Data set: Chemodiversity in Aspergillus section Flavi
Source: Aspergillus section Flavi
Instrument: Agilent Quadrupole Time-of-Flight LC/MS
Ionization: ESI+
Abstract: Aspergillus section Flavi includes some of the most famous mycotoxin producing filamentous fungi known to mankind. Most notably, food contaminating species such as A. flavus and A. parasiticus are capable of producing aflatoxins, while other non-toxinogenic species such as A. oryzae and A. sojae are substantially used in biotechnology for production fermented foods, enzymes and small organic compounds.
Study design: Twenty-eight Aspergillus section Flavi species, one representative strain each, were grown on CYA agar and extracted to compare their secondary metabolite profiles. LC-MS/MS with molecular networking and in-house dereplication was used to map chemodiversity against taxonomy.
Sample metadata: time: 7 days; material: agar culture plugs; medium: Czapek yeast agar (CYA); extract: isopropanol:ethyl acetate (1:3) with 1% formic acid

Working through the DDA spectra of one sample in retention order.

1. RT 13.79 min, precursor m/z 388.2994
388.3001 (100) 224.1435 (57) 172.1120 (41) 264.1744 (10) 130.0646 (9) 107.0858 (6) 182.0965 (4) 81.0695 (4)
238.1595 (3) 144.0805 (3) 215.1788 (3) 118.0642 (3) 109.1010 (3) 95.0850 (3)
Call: Ion formula C28H38N+; adduct and structure open. Estimated probability 0.93.

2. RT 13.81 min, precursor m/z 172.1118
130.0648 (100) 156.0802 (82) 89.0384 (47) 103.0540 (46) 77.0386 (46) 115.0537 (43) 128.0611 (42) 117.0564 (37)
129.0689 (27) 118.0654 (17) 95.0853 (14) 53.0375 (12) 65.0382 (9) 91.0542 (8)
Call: Ion formula C12H14N+; adduct and structure open. Estimated probability 1.00.

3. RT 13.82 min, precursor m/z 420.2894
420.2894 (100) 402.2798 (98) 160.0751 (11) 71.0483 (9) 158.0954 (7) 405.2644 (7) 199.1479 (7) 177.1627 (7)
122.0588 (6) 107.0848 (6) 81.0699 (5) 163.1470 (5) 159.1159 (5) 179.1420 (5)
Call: Ion formula C28H38NO2+; adduct and structure open. Estimated probability 0.92.

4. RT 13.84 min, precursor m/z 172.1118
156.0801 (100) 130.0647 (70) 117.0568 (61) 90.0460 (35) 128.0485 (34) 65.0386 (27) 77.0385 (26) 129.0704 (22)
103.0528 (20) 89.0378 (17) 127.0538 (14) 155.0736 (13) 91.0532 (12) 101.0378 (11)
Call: Ion formula C12H14N+; adduct and structure open. Estimated probability 1.00.

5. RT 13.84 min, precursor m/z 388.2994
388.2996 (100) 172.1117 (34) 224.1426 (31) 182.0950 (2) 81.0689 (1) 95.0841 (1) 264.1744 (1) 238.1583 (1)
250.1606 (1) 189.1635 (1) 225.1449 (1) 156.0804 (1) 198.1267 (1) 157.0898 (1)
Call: Ion formula C28H38N+; adduct and structure open. Estimated probability 0.98.

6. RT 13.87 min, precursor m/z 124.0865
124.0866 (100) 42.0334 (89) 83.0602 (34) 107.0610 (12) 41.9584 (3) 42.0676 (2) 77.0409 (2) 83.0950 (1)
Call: Ion formula C6H10N3+; adduct and structure open. Estimated probability 1.00.

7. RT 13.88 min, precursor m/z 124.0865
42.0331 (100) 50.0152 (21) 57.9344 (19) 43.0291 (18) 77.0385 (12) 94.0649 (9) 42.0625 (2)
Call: C6H10N3+; most likely C6H9N3 as [M+H]+. No structure assigned. Estimated probability 0.91.
Ranked candidates for C6H9N3 [M+H]+: benzene-1,3,5-triamine, Nc1cc(N)cc(N)c1 (0.15) | none of these (0.85)

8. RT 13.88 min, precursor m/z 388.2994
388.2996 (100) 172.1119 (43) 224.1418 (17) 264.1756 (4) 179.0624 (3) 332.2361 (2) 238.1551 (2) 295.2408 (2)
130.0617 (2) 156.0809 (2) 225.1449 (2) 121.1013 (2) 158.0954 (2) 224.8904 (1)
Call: Ion formula C28H38N+; adduct and structure open. Estimated probability 0.98.

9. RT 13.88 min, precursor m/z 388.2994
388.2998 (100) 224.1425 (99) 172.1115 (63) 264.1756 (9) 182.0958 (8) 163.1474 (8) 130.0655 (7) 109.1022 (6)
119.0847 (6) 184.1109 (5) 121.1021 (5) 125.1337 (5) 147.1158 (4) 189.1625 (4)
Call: Ion formula C28H38N+; adduct and structure open. Estimated probability 0.98.

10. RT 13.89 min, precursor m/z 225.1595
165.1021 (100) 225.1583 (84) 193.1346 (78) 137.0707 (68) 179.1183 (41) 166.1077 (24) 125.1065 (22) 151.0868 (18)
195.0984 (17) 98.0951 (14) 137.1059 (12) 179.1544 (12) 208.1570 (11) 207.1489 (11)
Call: Ion formula C12H21N2O2+; adduct and structure open. Likely class: Diazines. Estimated probability 1.00.

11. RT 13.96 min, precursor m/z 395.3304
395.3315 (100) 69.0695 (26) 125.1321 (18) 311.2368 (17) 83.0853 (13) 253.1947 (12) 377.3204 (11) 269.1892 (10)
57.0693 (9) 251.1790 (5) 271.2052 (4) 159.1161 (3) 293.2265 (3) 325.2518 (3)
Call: Ion formula C28H43O+; adduct and structure open. Likely class: Steroids and steroid derivatives. Estimated probability 1.00.

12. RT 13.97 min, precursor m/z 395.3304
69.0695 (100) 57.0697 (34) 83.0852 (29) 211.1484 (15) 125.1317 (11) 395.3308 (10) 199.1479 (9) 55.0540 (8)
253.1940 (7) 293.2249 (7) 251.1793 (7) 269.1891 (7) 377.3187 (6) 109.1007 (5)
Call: Ion formula C28H43O+; adduct and structure open. Likely class: Steroids and steroid derivatives. Estimated probability 1.00.

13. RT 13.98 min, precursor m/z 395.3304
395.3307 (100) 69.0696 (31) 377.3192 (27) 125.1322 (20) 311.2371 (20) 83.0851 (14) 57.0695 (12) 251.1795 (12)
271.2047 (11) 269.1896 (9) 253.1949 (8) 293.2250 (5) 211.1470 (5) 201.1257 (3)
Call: Ion formula C28H43O+; adduct and structure open. Likely class: Steroids and steroid derivatives. Estimated probability 1.00.

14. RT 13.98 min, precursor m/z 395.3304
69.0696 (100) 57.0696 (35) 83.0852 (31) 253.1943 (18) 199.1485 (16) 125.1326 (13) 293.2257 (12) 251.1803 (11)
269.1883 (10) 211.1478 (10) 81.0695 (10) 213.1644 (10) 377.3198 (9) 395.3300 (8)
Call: Ion formula C28H43O+; adduct and structure open. Likely class: Steroids and steroid derivatives. Estimated probability 1.00.

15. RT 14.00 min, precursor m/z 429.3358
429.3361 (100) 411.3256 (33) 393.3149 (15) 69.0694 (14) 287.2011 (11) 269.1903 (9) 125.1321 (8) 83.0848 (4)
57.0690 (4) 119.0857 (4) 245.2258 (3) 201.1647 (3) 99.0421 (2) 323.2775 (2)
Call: Ion formula C28H45O3+; adduct and structure open. Estimated probability 1.00.

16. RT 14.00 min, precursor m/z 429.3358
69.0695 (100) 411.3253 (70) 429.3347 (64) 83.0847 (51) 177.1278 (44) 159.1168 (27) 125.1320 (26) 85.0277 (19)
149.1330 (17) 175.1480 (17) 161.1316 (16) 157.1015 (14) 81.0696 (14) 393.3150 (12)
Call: Ion formula C28H45O3+; adduct and structure open. Estimated probability 1.00.

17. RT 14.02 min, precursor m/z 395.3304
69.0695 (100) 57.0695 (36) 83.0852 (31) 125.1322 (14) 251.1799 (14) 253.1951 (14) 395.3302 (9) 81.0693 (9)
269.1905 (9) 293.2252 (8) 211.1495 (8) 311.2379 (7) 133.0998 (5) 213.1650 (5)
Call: Ion formula C28H43O+; adduct and structure open. Likely class: Steroids and steroid derivatives. Estimated probability 1.00.

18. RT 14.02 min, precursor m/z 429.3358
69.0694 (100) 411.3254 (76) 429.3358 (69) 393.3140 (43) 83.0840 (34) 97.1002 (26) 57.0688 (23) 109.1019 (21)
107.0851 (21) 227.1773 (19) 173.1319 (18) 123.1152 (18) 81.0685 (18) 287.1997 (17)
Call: Ion formula C28H45O3+; adduct and structure open. Estimated probability 1.00.

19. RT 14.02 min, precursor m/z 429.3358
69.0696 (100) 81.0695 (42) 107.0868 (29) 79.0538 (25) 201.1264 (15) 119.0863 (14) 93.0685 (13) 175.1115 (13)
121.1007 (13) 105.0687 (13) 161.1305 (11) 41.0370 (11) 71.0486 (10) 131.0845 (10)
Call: Ion formula C28H45O3+; adduct and structure open. Estimated probability 1.00.

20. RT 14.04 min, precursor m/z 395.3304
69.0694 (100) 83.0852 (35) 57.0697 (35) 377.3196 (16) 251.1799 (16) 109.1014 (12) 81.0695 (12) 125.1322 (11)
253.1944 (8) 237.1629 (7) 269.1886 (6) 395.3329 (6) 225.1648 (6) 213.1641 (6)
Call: Ion formula C28H43O+; adduct and structure open. Likely class: Steroids and steroid derivatives. Estimated probability 1.00.
